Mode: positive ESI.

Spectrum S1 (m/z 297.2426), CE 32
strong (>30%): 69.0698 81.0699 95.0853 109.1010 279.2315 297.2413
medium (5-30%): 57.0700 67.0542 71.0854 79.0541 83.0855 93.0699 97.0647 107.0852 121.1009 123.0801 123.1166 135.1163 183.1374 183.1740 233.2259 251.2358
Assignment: Ion formula C18H33O3+; adduct and structure open. Confidence 0.98. RT = 5.1 min.
Peak formulas, by exact mass: 297.2413 C18H33O3+ (precursor); 279.2315 C18H31O2+ loss of H2O; 251.2358 C17H31O+ loss of CH2O2; 233.2259 C17H29+ loss of CH2O2 + H2O; 183.1740 C12H23O+ loss of C6H10O2; 183.1374 C11H19O2+ loss of C7H14O; 135.1163 C10H15+ loss of C8H18O3; 109.1010 C8H13+ loss of C10H20O3; 107.0852 C8H11+ loss of C10H22O3; 97.0647 C6H9O+; 95.0853 C7H11+; 93.0699 C7H9+; 83.0855 C6H11+; 81.0699 C6H9+; 79.0541 C6H7+; 71.0854 C5H11+; 69.0698 C5H9+; 67.0542 C5H7+; 57.0700 C4H9+

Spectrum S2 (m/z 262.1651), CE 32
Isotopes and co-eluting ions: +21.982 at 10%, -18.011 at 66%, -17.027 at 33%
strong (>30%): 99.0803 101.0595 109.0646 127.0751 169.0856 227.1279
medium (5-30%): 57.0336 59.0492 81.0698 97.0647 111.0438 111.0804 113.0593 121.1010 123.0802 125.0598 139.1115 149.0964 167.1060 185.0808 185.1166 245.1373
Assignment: Ion formula C12H24NO5+; adduct and structure open. Confidence 1.00. RT = 5.1 min.
Peak formulas, by exact mass: 245.1373 C12H21O5+ loss of NH3; 227.1279 C12H19O4+ loss of H2O + NH3; 185.1166 C10H17O3+ loss of C2H7NO2; 185.0808 C9H13O4+ loss of C3H11NO; 169.0856 C9H13O3+ loss of C3H11NO2; 167.1060 C10H15O2+ loss of C2H9NO3; 149.0964 C10H13O+ loss of C2H11NO4; 139.1115 C9H15O+ loss of C3H9NO4; 127.0751 C7H11O2+ loss of C5H13NO3; 125.0598 C7H9O2+ loss of C5H15NO3; 113.0593 C6H9O2+ loss of C6H15NO3; 111.0804 C7H11O+ loss of C5H13NO4; 111.0438 C6H7O2+ loss of C6H17NO3; 109.0646 C7H9O+ loss of C5H15NO4; 101.0595 C5H9O2+ loss of C7H15NO3; 99.0803 C6H11O+ loss of C6H13NO4; 97.0647 C6H9O+ loss of C6H15NO4; 81.0698 C6H9+ loss of C6H15NO5; 59.0492 C3H7O+; 57.0336 C3H5O+

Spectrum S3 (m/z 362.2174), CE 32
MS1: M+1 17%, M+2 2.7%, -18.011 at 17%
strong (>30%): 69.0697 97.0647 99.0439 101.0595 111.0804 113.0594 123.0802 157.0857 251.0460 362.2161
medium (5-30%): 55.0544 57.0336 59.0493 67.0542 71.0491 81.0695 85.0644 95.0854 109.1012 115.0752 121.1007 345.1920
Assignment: Ion formula probably C17H32NO7+. Confidence 0.55. RT = 5.1 min.
Peak formulas, by exact mass: 362.2161 C17H32NO7+ (precursor); 345.1920 C17H29O7+ loss of NH3; 157.0857 C8H13O3+; 115.0752 C6H11O2+; 113.0594 C6H9O2+; 111.0804 C7H11O+; 109.1012 C8H13+; 101.0595 C5H9O2+; 99.0439 C5H7O2+; 97.0647 C6H9O+; 95.0854 C7H11+; 85.0644 C5H9O+; 81.0695 C6H9+; 71.0491 C4H7O+; 69.0697 C5H9+; 67.0542 C5H7+; 59.0493 C3H7O+; 57.0336 C3H5O+; 55.0544 C4H7+

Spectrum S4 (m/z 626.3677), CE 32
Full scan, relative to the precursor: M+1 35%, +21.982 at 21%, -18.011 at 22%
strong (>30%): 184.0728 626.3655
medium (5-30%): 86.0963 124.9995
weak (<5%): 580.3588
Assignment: Unknown. RT = 5.2 min

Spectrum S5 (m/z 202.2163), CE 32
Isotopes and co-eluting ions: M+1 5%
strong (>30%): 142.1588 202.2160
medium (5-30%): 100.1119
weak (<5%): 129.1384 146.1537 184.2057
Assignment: Ion C12H28NO+, likely [M+H]+ of C12H27NO; structure open. Class: Organonitrogen compounds. Confidence 0.97. RT = 5.2 min.
Possible structures for C12H27NO [M+H]+ (probability): 4-(dibutylamino)butan-2-ol, CCCCN(CCCC)CCC(C)O (in silico) 16%; other 84%
Peak formulas, by exact mass: 202.2160 C12H28NO+ (precursor); 184.2057 C12H26N+ loss of H2O; 146.1537 C8H20NO+ loss of C4H8; 142.1588 C9H20N+ loss of C3H8O; 100.1119 C6H14N+ loss of C6H14O

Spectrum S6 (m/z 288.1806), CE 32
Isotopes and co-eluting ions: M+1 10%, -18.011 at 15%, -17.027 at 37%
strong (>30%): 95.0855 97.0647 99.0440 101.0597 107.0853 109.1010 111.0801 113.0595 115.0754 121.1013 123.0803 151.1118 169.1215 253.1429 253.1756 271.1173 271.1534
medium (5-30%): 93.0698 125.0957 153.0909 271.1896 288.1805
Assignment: Ion formula probably C14H26NO5+. Confidence 0.89. RT = 5.2 min.
Peak formulas, by exact mass: 288.1805 C14H26NO5+ (precursor); 271.1534 C14H23O5+ loss of NH3; 253.1429 C14H21O4+ loss of H2O + NH3; 169.1215 C10H17O2+ loss of C4H9NO3; 153.0909 C9H13O2+ loss of C5H13NO3; 151.1118 C10H15O+ loss of C4H11NO4; 125.0957 C8H13O+ loss of C6H13NO4; 115.0754 C6H11O2+ loss of C8H15NO3; 113.0595 C6H9O2+ loss of C8H17NO3; 111.0801 C7H11O+ loss of C7H15NO4; 109.1010 C8H13+ loss of C6H13NO5; 107.0853 C8H11+ loss of C6H15NO5; 101.0597 C5H9O2+ loss of C9H17NO3; 99.0440 C5H7O2+ loss of C9H19NO3; 97.0647 C6H9O+ loss of C8H17NO4; 95.0855 C7H11+ loss of C7H15NO5; 93.0698 C7H9+ loss of C7H17NO5

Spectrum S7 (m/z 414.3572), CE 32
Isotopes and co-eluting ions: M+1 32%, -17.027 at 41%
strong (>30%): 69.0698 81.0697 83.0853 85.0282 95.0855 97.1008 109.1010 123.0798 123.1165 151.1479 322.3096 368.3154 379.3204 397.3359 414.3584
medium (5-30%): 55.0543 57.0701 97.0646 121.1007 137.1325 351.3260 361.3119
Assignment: Ion formula C24H48NO4+; adduct and structure open. Confidence 0.99. RT = 5.2 min.
Peak formulas, by exact mass: 414.3584 C24H48NO4+ (precursor); 379.3204 C24H43O3+ loss of H2O + NH3; 368.3154 C22H42NO3+ loss of C2H6O; 361.3119 C24H41O2+ loss of 2 H2O + NH3; 351.3260 C23H43O2+ loss of CH5NO2; 322.3096 C21H40NO+ loss of C3H8O3; 151.1479 C11H19+; 137.1325 C10H17+; 109.1010 C8H13+; 97.1008 C7H13+; 97.0646 C6H9O+; 95.0855 C7H11+; 85.0282 C4H5O2+; 83.0853 C6H11+; 81.0697 C6H9+; 69.0698 C5H9+; 57.0701 C4H9+; 55.0543 C4H7+

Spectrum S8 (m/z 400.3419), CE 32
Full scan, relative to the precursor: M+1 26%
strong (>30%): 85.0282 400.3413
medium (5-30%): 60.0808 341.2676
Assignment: Ion formula C23H46NO4+; adduct and structure open. Class: Fatty Acyls. Confidence 1.00. RT = 5.2 min.
Peak formulas, by exact mass: 400.3413 C23H46NO4+ (precursor); 341.2676 C20H37O4+ loss of C3H9N; 85.0282 C4H5O2+; 60.0808 C3H10N+

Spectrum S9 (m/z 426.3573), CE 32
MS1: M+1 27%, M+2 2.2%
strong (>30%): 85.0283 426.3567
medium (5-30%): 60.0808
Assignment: Ion formula C25H48NO4+; adduct and structure open. Class: Fatty Acyls. Confidence 1.00. RT = 5.2 min.
Peak formulas, by exact mass: 426.3567 C25H48NO4+ (precursor); 85.0283 C4H5O2+; 60.0808 C3H10N+

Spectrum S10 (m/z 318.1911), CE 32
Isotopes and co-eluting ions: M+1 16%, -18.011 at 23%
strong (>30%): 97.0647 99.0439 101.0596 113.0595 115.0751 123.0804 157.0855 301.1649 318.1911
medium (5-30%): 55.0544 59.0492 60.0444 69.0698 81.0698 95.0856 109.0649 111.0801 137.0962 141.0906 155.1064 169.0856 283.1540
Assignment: Ion formula C15H28NO6+; adduct and structure open. Confidence 0.98. RT = 5.2 min.
Peak formulas, by exact mass: 318.1911 C15H28NO6+ (precursor); 301.1649 C15H25O6+ loss of NH3; 283.1540 C15H23O5+ loss of H2O + NH3; 169.0856 C9H13O3+ loss of C6H15NO3; 157.0855 C8H13O3+ loss of C7H15NO3; 155.1064 C9H15O2+ loss of C6H13NO4; 141.0906 C8H13O2+ loss of C7H15NO4; 137.0962 C9H13O+ loss of C6H15NO5; 115.0751 C6H11O2+; 113.0595 C6H9O2+; 111.0801 C7H11O+; 109.0649 C7H9O+; 101.0596 C5H9O2+; 99.0439 C5H7O2+; 97.0647 C6H9O+; 95.0856 C7H11+; 81.0698 C6H9+; 69.0698 C5H9+; 59.0492 C3H7O+; 55.0544 C4H7+

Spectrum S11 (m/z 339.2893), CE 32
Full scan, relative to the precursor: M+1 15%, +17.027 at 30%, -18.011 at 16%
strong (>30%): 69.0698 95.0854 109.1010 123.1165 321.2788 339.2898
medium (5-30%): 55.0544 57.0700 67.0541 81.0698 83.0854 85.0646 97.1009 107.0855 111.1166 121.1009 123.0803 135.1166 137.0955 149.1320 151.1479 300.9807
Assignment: Ion formula C21H39O3+; adduct and structure open. Confidence 0.99. RT = 5.2 min.
Peak formulas, by exact mass: 339.2898 C21H39O3+ (precursor); 321.2788 C21H37O2+ loss of H2O; 151.1479 C11H19+ loss of C10H20O3; 149.1320 C11H17+ loss of C10H22O3; 137.0955 C9H13O+; 135.1166 C10H15+; 111.1166 C8H15+; 109.1010 C8H13+; 107.0855 C8H11+; 97.1009 C7H13+; 95.0854 C7H11+; 85.0646 C5H9O+; 83.0854 C6H11+; 81.0698 C6H9+; 69.0698 C5H9+; 67.0541 C5H7+; 57.0700 C4H9+; 55.0544 C4H7+

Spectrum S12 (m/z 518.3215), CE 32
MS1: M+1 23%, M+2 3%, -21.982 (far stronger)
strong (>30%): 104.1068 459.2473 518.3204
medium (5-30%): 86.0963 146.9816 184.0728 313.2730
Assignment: LPC 16:0, C24H50NO7P, [M+Na]+ (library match). Compound class: lysophosphatidylcholine. RT = 5.2 min.
Peak formulas, by exact mass: 518.3204 C24H50NNaO7P+ (precursor); 459.2473 C21H41NaO7P+ loss of C3H9N; 313.2730 C19H37O3+; 146.9816 C2H5NaO4P+; 104.1068 C5H14NO+; 86.0963 C5H12N+

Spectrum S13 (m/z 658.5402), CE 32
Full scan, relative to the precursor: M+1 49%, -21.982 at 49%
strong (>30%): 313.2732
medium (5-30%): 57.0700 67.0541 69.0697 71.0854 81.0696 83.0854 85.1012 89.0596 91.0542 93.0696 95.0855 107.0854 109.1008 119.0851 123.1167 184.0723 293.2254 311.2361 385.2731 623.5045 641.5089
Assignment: Fragments are those of a diacylglycerol. Mass fits DG 16:0_22:6, C41H68O5, as [M+NH4]+. RT = 5.2 min.
Peak formulas, by exact mass: 641.5089 C41H69O5+ loss of NH3; 623.5045 C41H67O4+ loss of H2O + NH3; 385.2731 C25H37O3+; 313.2732 C19H37O3+; 311.2361 C22H31O+; 293.2254 C22H29+; 119.0851 C9H11+; 109.1008 C8H13+; 107.0854 C8H11+; 95.0855 C7H11+; 93.0696 C7H9+; 91.0542 C7H7+; 85.1012 C6H13+; 83.0854 C6H11+; 81.0696 C6H9+; 71.0854 C5H11+; 69.0697 C5H9+; 67.0541 C5H7+; 57.0700 C4H9+

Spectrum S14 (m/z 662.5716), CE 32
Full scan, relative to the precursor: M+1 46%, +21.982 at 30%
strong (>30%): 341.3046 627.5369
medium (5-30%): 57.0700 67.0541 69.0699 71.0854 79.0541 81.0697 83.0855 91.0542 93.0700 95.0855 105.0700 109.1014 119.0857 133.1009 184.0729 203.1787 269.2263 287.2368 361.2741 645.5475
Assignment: Head-group and chain ions give diacylglycerol: DG 18:0_20:4, C41H72O5, [M+NH4]+. RT = 5.2 min.
Peak formulas, by exact mass: 645.5475 C41H73O5+ loss of NH3; 627.5369 C41H71O4+ loss of H2O + NH3; 361.2741 C23H37O3+; 341.3046 C21H41O3+; 287.2368 C20H31O+; 269.2263 C20H29+; 203.1787 C15H23+; 133.1009 C10H13+; 119.0857 C9H11+; 109.1014 C8H13+; 105.0700 C8H9+; 95.0855 C7H11+; 93.0700 C7H9+; 91.0542 C7H7+; 83.0855 C6H11+; 81.0697 C6H9+; 79.0541 C6H7+; 71.0854 C5H11+; 69.0699 C5H9+; 67.0541 C5H7+; 57.0700 C4H9+

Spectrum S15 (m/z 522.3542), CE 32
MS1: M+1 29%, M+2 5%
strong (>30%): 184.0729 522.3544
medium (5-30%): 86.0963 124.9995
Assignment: Ion formula C26H53NO7P+; adduct and structure open. Confidence 1.00. RT = 5.2 min.
Peak formulas, by exact mass: 522.3544 C26H53NO7P+ (precursor); 184.0729 C5H15NO4P+; 124.9995 C2H6O4P+; 86.0963 C5H12N+

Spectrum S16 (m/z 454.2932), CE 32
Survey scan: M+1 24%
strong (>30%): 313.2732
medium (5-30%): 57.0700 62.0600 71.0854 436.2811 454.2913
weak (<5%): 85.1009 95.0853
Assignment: [M+H]+ of LPE 16:0, C21H44NO7P (rule-based lipid annotation). RT = 5.2 min.
Peak formulas, by exact mass: 454.2913 C21H45NO7P+ (precursor); 436.2811 C21H43NO6P+ loss of H2O; 313.2732 C19H37O3+ loss of C2H8NO4P; 95.0853 C7H11+; 85.1009 C6H13+; 71.0854 C5H11+; 62.0600 C2H8NO+; 57.0700 C4H9+

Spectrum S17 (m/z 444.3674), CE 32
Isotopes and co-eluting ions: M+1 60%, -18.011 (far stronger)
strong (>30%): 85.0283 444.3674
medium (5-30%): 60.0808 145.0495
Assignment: Fragments are those of a acylcarnitine. Mass fits CAR 18:0;O, C25H49NO5, as [M+H]+. RT = 5.2 min.
Peak formulas, by exact mass: 444.3674 C25H50NO5+ (precursor); 145.0495 C6H9O4+; 85.0283 C4H5O2+; 60.0808 C3H10N+

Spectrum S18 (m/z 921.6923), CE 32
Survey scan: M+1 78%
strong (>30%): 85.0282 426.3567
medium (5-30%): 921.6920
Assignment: Unassigned. RT = 5.3 min

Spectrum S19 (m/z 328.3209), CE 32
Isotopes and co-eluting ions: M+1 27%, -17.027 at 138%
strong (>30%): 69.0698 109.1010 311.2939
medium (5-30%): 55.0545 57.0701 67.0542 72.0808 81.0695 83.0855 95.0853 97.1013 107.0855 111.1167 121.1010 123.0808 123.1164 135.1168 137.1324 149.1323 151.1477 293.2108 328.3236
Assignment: Ion formula C20H42NO2+; adduct and structure open. Confidence 1.00. RT = 5.3 min.
Peak formulas, by exact mass: 328.3236 C20H42NO2+ (precursor); 311.2939 C20H39O2+ loss of NH3; 151.1477 C11H19+ loss of C9H23NO2; 149.1323 C11H17+ loss of C9H25NO2; 137.1324 C10H17+ loss of C10H25NO2; 135.1168 C10H15+ loss of C10H27NO2; 111.1167 C8H15+; 109.1010 C8H13+; 107.0855 C8H11+; 97.1013 C7H13+; 95.0853 C7H11+; 83.0855 C6H11+; 81.0695 C6H9+; 69.0698 C5H9+; 67.0542 C5H7+; 57.0701 C4H9+; 55.0545 C4H7+

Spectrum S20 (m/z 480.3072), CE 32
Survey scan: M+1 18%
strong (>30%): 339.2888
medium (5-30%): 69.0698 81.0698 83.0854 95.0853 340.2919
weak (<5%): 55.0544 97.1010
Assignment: Fragments are those of a lysophosphatidylethanolamine. Mass fits LPE 18:1, C23H46NO7P, as [M+H]+. RT = 5.3 min.
Peak formulas, by exact mass: 339.2888 C21H39O3+ loss of C2H8NO4P; 97.1010 C7H13+; 95.0853 C7H11+; 83.0854 C6H11+; 81.0698 C6H9+; 69.0698 C5H9+; 55.0544 C4H7+

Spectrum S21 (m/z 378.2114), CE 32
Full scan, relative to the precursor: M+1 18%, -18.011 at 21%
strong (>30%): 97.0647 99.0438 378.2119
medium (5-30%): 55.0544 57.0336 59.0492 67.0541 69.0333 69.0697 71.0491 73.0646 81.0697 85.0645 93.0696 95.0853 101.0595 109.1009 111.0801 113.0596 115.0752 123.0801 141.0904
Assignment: Ion formula C17H32NO8+; adduct and structure open. Confidence 0.91. RT = 5.3 min.
Possible structures for C17H28O8 [M+NH4]+ (probability): C(OCC(COCC1CO1)(COCC1CO1)COCC1CO1)C1CO1 12%; other 88%
Peak formulas, by exact mass: 378.2119 C17H32NO8+ (precursor); 141.0904 C8H13O2+; 115.0752 C6H11O2+; 113.0596 C6H9O2+; 111.0801 C7H11O+; 109.1009 C8H13+; 101.0595 C5H9O2+; 99.0438 C5H7O2+; 97.0647 C6H9O+; 95.0853 C7H11+; 93.0696 C7H9+; 85.0645 C5H9O+; 81.0697 C6H9+; 73.0646 C4H9O+; 71.0491 C4H7O+; 69.0697 C5H9+; 69.0333 C4H5O+; 67.0541 C5H7+; 59.0492 C3H7O+; 57.0336 C3H5O+; 55.0544 C4H7+

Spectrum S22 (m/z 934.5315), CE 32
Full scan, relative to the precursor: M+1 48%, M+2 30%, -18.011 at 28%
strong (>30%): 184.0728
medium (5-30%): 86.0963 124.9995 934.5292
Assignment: No annotation. RT = 5.3 min

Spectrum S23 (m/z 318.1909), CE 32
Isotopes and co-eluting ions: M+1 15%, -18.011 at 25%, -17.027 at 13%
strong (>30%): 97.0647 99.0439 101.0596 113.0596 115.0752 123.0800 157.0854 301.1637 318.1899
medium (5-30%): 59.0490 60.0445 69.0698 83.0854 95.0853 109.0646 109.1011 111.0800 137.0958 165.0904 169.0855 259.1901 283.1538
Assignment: Ion formula C15H28NO6+; adduct and structure open. Confidence 0.96. RT = 5.3 min.
Peak formulas, by exact mass: 318.1899 C15H28NO6+ (precursor); 301.1637 C15H25O6+ loss of NH3; 283.1538 C15H23O5+ loss of H2O + NH3; 259.1901 C14H27O4+ loss of CHNO2; 169.0855 C9H13O3+ loss of C6H15NO3; 165.0904 C10H13O2+ loss of C5H15NO4; 157.0854 C8H13O3+ loss of C7H15NO3; 137.0958 C9H13O+ loss of C6H15NO5; 115.0752 C6H11O2+; 113.0596 C6H9O2+; 111.0800 C7H11O+; 109.1011 C8H13+; 109.0646 C7H9O+; 101.0596 C5H9O2+; 99.0439 C5H7O2+; 97.0647 C6H9O+; 95.0853 C7H11+; 83.0854 C6H11+; 69.0698 C5H9+; 59.0490 C3H7O+

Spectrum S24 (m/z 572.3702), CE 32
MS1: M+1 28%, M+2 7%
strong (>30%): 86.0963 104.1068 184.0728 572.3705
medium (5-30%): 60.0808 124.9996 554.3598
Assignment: Lipid: LPC 22:4 (C30H54NO7P, [M+H]+). RT = 5.3 min.
Peak formulas, by exact mass: 572.3705 C30H55NO7P+ (precursor); 554.3598 C30H53NO6P+ loss of H2O; 184.0728 C5H15NO4P+; 124.9996 C2H6O4P+; 104.1068 C5H14NO+; 86.0963 C5H12N+; 60.0808 C3H10N+

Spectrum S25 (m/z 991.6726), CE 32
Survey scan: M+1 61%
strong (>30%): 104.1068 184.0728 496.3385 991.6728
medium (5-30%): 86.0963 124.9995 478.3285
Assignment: Ion formula C48H101N2O14P2+; adduct and structure open. Class: Glycerophospholipids. Confidence 0.98. RT = 5.3 min.
Peak formulas, by exact mass: 991.6728 C48H101N2O14P2+ (precursor); 184.0728 C5H15NO4P+; 124.9995 C2H6O4P+; 104.1068 C5H14NO+; 86.0963 C5H12N+

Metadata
Source: Mus musculus
Acquired on: Thermo Q Exactive HF hybrid Orbitrap
Medium: standard chow diet
Material: liver
Title: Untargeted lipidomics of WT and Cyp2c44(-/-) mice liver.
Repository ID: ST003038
